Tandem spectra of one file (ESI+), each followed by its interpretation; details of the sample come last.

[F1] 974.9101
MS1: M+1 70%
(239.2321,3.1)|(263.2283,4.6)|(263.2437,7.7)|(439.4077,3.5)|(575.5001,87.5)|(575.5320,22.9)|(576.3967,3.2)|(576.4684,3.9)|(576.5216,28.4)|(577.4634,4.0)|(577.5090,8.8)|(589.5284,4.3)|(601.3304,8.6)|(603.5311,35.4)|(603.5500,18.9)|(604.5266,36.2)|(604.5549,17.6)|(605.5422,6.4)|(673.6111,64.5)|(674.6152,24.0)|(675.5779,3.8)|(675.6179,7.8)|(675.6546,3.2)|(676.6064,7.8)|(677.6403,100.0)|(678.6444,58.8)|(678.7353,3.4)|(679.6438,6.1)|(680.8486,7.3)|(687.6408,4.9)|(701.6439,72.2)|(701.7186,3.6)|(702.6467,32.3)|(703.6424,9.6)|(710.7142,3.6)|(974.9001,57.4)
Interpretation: Main product ions: 701.6439 C46H85O4+, 677.6403 C44H85O4+, 575.5001 C37H67O4+. Formula only (level 4): ion C62H120NO6+; adduct uncertain. Observed at 11.1 min. Collision energy 20.

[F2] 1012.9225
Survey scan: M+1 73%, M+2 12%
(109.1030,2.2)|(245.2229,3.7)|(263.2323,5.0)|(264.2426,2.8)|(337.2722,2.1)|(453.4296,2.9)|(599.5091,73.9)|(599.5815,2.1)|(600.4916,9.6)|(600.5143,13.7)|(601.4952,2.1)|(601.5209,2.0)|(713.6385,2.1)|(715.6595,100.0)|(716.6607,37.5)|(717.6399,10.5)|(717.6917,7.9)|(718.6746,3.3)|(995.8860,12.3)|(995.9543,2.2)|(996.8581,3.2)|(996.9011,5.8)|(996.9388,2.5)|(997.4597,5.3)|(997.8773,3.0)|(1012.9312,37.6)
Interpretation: Assigned ions: 717.6399 C46H85O5+, 715.6595 C47H87O4+. The ion is C65H122NO6+. Likely class: Glycerolipids. Observed at 11.1 min. Collision energy 20.

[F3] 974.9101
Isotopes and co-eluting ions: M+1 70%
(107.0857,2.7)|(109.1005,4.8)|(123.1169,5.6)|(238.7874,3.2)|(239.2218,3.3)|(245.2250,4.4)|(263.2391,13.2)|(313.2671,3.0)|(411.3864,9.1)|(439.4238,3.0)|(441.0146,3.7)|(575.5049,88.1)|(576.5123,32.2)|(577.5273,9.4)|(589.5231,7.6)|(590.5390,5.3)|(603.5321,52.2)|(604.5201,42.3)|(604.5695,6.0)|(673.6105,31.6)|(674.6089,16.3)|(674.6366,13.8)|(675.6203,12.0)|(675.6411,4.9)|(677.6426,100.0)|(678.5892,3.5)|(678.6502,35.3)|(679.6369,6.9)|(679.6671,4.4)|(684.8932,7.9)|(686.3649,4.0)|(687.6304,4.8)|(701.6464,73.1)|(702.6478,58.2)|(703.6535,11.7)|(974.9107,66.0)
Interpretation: Assigned ions: 701.6464 C46H85O4+, 677.6426 C44H85O4+, 575.5049 C37H67O4+. triacylglycerol; TG 59:2; C62H116O6; [M+NH4]+. Observed at 11.1 min. Collision energy 20.

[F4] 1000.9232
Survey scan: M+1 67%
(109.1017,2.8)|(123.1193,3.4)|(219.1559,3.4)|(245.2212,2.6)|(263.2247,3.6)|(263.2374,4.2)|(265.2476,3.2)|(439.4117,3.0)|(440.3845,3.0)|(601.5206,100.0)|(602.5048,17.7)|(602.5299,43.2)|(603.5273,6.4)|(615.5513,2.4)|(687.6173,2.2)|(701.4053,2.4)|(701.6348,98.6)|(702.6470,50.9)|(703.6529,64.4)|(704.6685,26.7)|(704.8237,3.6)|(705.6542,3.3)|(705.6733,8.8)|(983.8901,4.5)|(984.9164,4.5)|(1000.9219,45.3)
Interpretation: Assigned ions: 601.5206 C39H69O4+, 263.2374 C18H31O+. The ion is C64H122NO6+. Likely class: Glycerolipids. Observed at 11.1 min. Collision energy 20.

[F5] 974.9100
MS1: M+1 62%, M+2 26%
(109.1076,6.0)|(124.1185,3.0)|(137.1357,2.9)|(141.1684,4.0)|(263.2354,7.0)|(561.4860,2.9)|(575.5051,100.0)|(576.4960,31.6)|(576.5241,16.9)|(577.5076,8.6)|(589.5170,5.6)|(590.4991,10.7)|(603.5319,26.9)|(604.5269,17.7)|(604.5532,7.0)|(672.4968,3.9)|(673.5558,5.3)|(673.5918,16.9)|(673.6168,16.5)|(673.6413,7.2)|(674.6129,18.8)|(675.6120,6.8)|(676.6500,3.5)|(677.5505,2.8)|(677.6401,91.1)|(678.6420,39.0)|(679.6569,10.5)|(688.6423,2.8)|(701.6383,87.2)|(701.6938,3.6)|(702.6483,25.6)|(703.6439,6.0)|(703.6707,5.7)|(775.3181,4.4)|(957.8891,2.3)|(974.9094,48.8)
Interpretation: Main product ions: 677.6401 C44H85O4+, 575.5051 C37H67O4+. The ion is C62H120NO6+. Observed at 11.1 min. Collision energy 20.

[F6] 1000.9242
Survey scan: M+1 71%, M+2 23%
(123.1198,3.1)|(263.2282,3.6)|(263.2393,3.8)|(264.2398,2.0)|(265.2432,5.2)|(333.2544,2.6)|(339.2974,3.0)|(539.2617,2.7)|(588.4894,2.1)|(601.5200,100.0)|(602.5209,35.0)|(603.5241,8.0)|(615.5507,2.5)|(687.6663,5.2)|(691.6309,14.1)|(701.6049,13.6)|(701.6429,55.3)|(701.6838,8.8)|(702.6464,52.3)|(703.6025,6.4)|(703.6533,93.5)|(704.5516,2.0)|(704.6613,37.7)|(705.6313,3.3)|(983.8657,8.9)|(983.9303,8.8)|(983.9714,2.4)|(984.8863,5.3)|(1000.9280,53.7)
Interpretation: Main product ions: 701.6838 C47H89O3+, 701.6429 C46H85O4+, 701.6049 C45H81O5+, 687.6663 C46H87O3+, 601.5200 C39H69O4+. Level 3: TG 61:3 | C64H118O6 | [M+NH4]+. Observed at 11.1 min. Collision energy 20.

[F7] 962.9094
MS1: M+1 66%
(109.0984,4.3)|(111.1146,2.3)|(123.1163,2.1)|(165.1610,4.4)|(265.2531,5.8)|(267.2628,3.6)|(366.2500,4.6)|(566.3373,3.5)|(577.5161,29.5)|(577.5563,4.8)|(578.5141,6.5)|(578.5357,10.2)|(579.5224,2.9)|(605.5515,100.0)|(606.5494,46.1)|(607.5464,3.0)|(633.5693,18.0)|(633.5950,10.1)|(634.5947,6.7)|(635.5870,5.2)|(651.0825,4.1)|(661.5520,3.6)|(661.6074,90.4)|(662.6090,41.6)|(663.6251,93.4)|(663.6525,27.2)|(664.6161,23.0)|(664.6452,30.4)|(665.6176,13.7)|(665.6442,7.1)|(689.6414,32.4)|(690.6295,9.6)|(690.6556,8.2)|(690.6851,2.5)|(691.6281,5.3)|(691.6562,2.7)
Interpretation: Assigned ions: 689.6414 C45H85O4+, 665.6442 C43H85O4+, 663.6251 C43H83O4+, 606.5494 C38H72NO4+, 605.5515 C39H73O4+, 577.5161 C37H69O4+. The ion is C61H120NO6+. Likely class: Glycerolipids. Observed at 11.1 min. Collision energy 20.

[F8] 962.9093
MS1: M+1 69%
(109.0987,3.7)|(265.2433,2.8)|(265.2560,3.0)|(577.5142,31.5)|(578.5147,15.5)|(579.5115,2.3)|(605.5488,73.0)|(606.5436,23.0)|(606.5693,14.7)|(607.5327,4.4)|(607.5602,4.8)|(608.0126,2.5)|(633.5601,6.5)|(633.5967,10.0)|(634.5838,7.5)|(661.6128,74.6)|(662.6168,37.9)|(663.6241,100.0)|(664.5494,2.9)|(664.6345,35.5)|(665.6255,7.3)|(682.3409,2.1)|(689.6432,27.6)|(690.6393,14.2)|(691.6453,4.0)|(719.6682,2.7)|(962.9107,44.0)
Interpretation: Fragment formulas: 689.6432 C45H85O4+, 663.6241 C43H83O4+, 661.6128 C43H81O4+, 605.5488 C39H73O4+. The ion is C61H120NO6+. Likely class: Glycerolipids. Observed at 11.1 min. Collision energy 20.

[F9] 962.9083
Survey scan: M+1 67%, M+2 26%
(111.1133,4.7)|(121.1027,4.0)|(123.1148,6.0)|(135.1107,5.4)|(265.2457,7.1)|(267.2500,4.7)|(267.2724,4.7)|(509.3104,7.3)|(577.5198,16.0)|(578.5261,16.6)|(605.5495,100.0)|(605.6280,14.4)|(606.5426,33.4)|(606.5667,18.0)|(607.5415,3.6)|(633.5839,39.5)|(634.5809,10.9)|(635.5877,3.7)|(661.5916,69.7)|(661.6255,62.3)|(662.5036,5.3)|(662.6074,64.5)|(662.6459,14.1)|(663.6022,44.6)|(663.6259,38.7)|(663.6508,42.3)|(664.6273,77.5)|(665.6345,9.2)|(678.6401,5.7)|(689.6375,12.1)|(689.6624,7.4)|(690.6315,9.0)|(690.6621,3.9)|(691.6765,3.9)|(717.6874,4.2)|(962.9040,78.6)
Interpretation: Fragment formulas: 664.6273 C42H82NO4+, 662.6074 C42H80NO4+, 605.5495 C39H73O4+. The ion is C61H120NO6+. Likely class: Glycerolipids. Observed at 11.1 min. Collision energy 20.

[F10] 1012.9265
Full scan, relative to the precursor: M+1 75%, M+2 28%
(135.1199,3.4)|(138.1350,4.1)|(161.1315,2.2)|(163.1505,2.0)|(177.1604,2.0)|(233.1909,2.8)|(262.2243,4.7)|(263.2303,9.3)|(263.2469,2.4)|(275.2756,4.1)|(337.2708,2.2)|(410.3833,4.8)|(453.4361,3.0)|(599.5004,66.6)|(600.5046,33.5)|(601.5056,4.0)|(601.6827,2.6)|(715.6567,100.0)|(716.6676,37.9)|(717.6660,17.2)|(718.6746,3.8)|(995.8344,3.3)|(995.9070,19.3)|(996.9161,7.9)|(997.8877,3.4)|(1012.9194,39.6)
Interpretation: Peaks explained: 715.6567 C47H87O4+, 599.5004 C39H67O4+. Level 3: TG 62:4 | C65H118O6 | [M+NH4]+. Observed at 11.0 min. Collision energy 20.

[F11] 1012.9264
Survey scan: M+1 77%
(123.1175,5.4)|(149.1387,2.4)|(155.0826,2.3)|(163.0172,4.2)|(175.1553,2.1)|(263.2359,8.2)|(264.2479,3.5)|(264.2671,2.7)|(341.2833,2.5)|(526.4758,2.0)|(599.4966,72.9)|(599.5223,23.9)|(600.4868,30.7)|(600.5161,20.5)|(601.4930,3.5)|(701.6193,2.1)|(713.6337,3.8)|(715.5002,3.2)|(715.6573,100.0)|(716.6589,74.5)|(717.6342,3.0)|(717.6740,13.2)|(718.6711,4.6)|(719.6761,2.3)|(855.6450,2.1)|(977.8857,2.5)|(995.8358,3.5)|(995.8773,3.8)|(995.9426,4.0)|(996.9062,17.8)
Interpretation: Assigned ions: 716.6589 C46H86NO4+, 715.6573 C47H87O4+, 599.5223 C36H71O6+. The ion is C65H122NO6+. Likely class: Glycerolipids. Observed at 11.1 min. Collision energy 20.

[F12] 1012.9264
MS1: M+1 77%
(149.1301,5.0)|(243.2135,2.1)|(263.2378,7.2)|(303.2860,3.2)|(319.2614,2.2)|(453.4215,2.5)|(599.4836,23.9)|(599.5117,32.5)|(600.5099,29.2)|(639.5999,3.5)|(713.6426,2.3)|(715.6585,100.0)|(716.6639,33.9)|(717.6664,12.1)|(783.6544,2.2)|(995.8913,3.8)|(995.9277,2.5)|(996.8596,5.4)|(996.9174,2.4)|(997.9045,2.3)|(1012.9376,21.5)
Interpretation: Fragment formulas: 715.6585 C47H87O4+, 263.2378 C18H31O+. The ion is C65H122NO6+. Likely class: Glycerolipids. Observed at 11.1 min. Collision energy 20.

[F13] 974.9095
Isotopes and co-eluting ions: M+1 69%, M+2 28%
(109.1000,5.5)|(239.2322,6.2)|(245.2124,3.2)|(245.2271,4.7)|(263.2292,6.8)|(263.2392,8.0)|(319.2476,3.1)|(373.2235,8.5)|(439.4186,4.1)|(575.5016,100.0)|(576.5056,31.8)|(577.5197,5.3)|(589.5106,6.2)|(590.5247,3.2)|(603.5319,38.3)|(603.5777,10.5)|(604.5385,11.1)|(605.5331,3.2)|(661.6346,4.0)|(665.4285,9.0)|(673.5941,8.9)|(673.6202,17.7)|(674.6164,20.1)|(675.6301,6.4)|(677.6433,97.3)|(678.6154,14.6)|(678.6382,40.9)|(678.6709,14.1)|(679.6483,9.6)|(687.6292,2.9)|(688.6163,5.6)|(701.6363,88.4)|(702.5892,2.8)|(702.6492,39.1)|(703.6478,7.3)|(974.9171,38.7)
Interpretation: Main product ions: 677.6433 C44H85O4+, 575.5016 C37H67O4+. The ion is C62H120NO6+. Observed at 11.1 min. Collision energy 20.

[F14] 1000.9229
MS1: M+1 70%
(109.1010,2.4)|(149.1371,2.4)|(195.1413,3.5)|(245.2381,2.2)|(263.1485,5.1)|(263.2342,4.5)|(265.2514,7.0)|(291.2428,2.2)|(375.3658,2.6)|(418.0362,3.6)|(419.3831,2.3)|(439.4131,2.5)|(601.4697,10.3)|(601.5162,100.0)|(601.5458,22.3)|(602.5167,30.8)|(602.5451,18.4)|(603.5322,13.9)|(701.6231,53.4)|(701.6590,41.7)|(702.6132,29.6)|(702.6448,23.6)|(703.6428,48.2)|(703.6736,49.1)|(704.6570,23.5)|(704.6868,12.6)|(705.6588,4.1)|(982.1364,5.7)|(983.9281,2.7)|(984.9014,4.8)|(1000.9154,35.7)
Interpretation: The ion is C64H122NO6+. Observed at 11.1 min. Collision energy 20.

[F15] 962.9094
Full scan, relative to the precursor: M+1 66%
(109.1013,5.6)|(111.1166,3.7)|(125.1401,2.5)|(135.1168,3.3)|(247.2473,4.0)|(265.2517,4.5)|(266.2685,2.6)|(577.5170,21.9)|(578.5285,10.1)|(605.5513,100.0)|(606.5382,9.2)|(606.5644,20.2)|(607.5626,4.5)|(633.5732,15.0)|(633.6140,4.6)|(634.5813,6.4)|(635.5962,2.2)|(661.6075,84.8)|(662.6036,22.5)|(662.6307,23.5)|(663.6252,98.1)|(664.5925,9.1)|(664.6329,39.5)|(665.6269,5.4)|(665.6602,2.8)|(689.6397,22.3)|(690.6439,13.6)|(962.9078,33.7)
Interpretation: Assigned ions: 689.6397 C45H85O4+, 663.6252 C43H83O4+, 662.6036 C42H80NO4+, 605.5513 C39H73O4+. The ion is C61H120NO6+. Likely class: Glycerolipids. Observed at 11.1 min. Collision energy 20.

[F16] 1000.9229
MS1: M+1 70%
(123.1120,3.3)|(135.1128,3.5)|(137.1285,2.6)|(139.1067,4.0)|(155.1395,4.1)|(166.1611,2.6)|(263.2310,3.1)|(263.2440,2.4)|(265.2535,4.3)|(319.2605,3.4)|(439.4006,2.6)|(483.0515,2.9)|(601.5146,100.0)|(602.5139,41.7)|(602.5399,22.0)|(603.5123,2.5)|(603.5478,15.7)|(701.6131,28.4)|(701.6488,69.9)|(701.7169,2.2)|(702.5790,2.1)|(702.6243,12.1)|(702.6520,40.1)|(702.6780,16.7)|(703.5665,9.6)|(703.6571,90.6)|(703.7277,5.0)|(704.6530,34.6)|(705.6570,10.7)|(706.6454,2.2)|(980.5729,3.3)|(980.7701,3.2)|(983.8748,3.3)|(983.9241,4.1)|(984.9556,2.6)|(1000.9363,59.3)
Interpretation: Main product ions: 704.6530 C45H86NO4+, 703.6571 C46H87O4+, 701.6488 C46H85O4+, 701.6131 C45H81O5+, 602.5139 C38H68NO4+, 601.5146 C39H69O4+. The ion is C64H122NO6+. Likely class: Glycerolipids. Observed at 11.1 min. Collision energy 20.

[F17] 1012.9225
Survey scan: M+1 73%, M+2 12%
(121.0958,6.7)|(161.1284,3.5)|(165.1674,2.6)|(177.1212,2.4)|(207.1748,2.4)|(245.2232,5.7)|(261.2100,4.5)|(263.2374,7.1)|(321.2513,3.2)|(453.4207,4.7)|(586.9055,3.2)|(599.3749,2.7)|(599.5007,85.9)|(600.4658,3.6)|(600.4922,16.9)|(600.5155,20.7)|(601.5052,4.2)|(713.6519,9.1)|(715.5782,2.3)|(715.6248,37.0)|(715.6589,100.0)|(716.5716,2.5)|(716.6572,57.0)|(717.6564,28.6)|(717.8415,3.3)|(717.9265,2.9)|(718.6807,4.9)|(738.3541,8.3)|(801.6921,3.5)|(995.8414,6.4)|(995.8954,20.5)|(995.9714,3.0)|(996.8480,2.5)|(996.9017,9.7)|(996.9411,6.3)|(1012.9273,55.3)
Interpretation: Fragments: 716.6572 C46H86NO4+, 715.6589 C47H87O4+, 715.6248 C46H83O5+, 599.5007 C39H67O4+. The ion is C65H122NO6+. Likely class: Glycerolipids. Observed at 11.1 min. Collision energy 20.

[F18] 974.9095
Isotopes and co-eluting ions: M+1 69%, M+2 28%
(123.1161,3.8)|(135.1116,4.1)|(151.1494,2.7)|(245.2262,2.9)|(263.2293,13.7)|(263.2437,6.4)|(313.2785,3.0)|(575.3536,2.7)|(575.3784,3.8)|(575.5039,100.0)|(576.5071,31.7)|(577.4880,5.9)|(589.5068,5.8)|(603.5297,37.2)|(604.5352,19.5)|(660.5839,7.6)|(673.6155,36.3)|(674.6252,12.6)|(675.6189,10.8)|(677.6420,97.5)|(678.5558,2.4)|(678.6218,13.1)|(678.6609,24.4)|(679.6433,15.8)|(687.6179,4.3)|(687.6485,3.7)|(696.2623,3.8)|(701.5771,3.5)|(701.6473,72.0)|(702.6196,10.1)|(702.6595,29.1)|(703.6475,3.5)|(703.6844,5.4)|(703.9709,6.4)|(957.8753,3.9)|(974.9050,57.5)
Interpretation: Peaks explained: 702.6595 C42H88NO6+, 701.6473 C46H85O4+, 677.6420 C44H85O4+, 674.6252 C40H84NO6+, 673.6155 C44H81O4+, 575.5039 C37H67O4+. The ion is C62H120NO6+. Observed at 11.1 min. Collision energy 20.

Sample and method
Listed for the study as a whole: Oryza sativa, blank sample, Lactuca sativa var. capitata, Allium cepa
Acquired on: Waters Xevo G2 Q-Tof
Sample: tissue: seed; organism: Cucurbita maxima
Project: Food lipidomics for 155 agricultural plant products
